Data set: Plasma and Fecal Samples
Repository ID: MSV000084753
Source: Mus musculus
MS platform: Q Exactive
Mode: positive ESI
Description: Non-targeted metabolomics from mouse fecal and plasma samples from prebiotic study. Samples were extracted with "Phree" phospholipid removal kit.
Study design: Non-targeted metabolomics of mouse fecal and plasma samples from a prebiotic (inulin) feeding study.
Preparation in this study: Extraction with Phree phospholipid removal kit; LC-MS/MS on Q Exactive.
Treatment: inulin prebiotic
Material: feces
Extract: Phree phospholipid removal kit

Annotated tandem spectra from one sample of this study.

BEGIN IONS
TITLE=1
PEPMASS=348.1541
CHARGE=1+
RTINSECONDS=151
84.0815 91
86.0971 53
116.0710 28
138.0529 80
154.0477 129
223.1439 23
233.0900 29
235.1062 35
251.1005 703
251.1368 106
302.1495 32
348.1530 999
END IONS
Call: Likely formula C15H23N3O5 ([M+Na]+, ion C15H23N3NaO5+). (p = 0.94).
Possible structures for C15H23N3O5 [M+Na]+ (probability): O=C(O)C1CCCN1C(=O)C1CCCN1C(=O)C1CC(O)CN1 (20%) | CC(=O)NC(C)C(=O)N1CCCC1C(=O)N1CCCC1C(=O)O (in silico) (9%) | none of these (71%)
Fragment ions: 84.0815: C5H10N+ | 86.0971: C5H12N+ | 138.0529: C5H9NNaO2+ | 154.0477: C5H9NNaO3+ | 233.0900: C10H14N2NaO3+ | 235.1062: C10H16N2NaO3+ | 251.1005: C10H16N2NaO4+ | 251.1368: C11H20N2NaO3+ | 302.1495: C14H21N3NaO3+ | 348.1530: C15H23N3NaO5+ (precursor)

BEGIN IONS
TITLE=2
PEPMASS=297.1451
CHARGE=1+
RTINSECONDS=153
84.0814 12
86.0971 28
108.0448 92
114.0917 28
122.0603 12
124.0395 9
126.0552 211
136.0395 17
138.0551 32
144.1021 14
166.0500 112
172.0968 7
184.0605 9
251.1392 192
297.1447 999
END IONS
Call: Likely formula C14H20N2O5 ([M+H]+, ion C14H21N2O5+). Class: Carboxylic acids and derivatives. (p = 0.95).
Fragment ions: 84.0814: C5H10N+ | 86.0971: C5H12N+ | 108.0448: C6H6NO+ | 114.0917: C6H12NO+ | 122.0603: C7H8NO+ | 124.0395: C6H6NO2+ | 126.0552: C6H8NO2+ | 136.0395: C7H6NO2+ | 138.0551: C7H8NO2+ | 144.1021: C7H14NO2+ | 166.0500: C8H8NO3+ | 184.0605: C8H10NO4+ | 251.1392: C13H19N2O3+ | 297.1447: C14H21N2O5+ (precursor)

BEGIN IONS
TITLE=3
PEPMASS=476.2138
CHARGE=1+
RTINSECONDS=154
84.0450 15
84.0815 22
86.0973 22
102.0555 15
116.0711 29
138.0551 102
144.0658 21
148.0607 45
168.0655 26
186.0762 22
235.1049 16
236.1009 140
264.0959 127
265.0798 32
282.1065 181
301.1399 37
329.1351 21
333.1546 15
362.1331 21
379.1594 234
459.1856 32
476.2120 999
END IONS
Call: Likely formula C20H31N5O7 ([M+Na]+, ion C20H31N5NaO7+). Class: Polypeptides. (p = 1.00).
Fragment ions: 84.0450: C4H6NO+ | 84.0815: C5H10N+ | 86.0973: C5H12N+ | 102.0555: C4H8NO2+ | 116.0711: C5H10NO2+ | 138.0551: C7H8NO2+ | 144.0658: C6H10NO3+ | 168.0655: C8H10NO3+ | 236.1009: C9H15N3NaO3+ | 301.1399: C13H21N2O6+ | 333.1546: C14H22N4NaO4+ | 362.1331: C15H21N3NaO6+ | 379.1594: C15H24N4NaO6+ | 459.1856: C20H28N4NaO7+ | 476.2120: C20H31N5NaO7+ (precursor)

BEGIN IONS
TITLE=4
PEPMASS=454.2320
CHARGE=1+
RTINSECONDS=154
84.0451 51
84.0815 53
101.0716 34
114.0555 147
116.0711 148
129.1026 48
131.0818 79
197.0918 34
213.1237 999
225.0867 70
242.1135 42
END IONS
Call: Composition C20H32N5O7+; not identified further. Another ion of the same compound would help confirm this. (p = 0.90).
Fragment ions: 84.0451: C4H6NO+ | 84.0815: C5H10N+ | 114.0555: C5H8NO2+ | 116.0711: C5H10NO2+ | 129.1026: C6H13N2O+ | 131.0818: C5H11N2O2+ | 213.1237: C10H17N2O3+ | 225.0867: C10H13N2O4+ | 242.1135: C10H16N3O4+

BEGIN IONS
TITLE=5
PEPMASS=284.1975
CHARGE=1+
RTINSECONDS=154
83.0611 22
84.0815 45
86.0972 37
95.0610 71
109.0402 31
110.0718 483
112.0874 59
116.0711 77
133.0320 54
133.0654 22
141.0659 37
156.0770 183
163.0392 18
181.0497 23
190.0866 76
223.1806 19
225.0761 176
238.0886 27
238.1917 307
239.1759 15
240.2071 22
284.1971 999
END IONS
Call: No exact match. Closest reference: a known compound, CCCCCCCCC(=O)NC(Cc1c[nH]cn1)C(=O)O ([M+H]+ 296.1969), shifted by -12.0000 (-C). Ion C14H26N3O3+, neutral C14H25N3O3. The scaffold is a hypothesis.
Fragment ions: 83.0611: C4H7N2+ | 84.0815: C5H10N+ | 86.0972: C5H12N+ | 95.0610: C5H7N2+ | 110.0718: C5H8N3+ | 112.0874: C5H10N3+ | 116.0711: C5H10NO2+ | 156.0770: C6H10N3O2+ | 223.1806: C13H23N2O+ | 238.1917: C13H24N3O+ | 239.1759: C13H23N2O2+ | 240.2071: C13H26N3O+ | 284.1971: C14H26N3O3+ (precursor)

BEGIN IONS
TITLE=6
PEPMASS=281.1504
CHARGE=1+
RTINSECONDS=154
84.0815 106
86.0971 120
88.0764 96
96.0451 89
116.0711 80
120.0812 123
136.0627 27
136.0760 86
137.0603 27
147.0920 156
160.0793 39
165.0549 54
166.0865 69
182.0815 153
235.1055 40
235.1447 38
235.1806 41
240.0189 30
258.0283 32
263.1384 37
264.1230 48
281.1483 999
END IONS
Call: Not annotated.

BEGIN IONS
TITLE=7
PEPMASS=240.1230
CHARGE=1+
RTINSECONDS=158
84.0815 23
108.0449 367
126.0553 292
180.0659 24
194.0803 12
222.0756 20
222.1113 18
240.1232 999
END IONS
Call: Likely formula C12H17NO4 ([M+H]+, ion C12H18NO4+). (p = 0.97).
Fragment ions: 84.0815: C5H10N+ | 108.0449: C6H6NO+ | 126.0553: C6H8NO2+ | 180.0659: C9H10NO3+ | 240.1232: C12H18NO4+ (precursor)

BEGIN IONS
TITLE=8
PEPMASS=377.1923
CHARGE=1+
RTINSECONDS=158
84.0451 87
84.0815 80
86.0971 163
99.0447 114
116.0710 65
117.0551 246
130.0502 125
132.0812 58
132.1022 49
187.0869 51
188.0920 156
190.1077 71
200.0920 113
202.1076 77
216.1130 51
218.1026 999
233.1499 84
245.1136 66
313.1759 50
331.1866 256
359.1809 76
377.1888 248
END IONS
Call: Likely formula C16H28N2O8 ([M+H]+, ion C16H29N2O8+). Class: Carboxylic acids and derivatives. (p = 0.96).
Fragment ions: 84.0451: C4H6NO+ | 84.0815: C5H10N+ | 86.0971: C5H12N+ | 99.0447: C5H7O2+ | 116.0710: C5H10NO2+ | 117.0551: C5H9O3+ | 130.0502: C5H8NO3+ | 132.0812: C9H10N+ | 132.1022: C6H14NO2+ | 187.0869: C11H11N2O+ | 188.0920: C8H14NO4+ | 190.1077: C8H16NO4+ | 200.0920: C9H14NO4+ | 202.1076: C9H16NO4+ | 218.1026: C9H16NO5+ | 233.1499: C10H21N2O4+ | 245.1136: C10H17N2O5+ | 313.1759: C15H25N2O5+ | 331.1866: C15H27N2O6+ | 359.1809: C16H27N2O7+ | 377.1888: C16H29N2O8+ (precursor)
